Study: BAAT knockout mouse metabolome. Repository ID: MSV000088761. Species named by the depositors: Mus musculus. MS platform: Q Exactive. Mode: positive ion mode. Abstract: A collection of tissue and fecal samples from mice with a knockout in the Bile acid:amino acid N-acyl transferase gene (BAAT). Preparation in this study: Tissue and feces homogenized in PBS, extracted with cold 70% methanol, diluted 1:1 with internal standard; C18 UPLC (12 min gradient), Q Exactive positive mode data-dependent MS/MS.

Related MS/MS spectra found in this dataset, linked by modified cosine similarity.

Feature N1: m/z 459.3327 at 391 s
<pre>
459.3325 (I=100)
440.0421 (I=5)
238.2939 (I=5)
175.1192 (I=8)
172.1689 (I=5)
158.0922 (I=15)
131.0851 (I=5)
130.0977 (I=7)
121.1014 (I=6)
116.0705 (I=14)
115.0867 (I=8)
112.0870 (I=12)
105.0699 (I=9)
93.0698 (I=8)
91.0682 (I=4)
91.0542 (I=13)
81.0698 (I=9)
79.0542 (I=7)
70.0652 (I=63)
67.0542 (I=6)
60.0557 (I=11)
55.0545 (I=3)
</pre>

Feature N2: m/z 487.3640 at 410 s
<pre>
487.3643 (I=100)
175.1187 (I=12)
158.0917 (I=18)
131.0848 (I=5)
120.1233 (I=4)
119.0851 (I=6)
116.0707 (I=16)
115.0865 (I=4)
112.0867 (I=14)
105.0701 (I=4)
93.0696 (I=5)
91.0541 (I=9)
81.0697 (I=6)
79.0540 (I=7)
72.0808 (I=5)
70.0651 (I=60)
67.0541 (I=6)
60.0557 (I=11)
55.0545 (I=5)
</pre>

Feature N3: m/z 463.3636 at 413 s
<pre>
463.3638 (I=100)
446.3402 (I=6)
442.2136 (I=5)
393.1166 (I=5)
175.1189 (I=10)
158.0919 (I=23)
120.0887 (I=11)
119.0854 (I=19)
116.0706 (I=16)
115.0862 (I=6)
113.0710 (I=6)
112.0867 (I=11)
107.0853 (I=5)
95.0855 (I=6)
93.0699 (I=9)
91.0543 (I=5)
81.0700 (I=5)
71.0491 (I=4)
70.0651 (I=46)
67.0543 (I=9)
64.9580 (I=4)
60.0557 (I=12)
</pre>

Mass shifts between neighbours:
N2 - N1: 28.0313 (+C2H4)
N2 - N3: 24.0004 (+C2)

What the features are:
N1: C26H42N4O3, [M+H]+: FA 20:5 amide of arginine or an isomer (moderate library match).
N2: Lipid FA 22:5 amide of arginine (C28H46N4O3, [M+H]+), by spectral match.
N3: Likely formula C26H46N4O3 ([M+H]+, ion C26H47N4O3+). (p = 0.94)
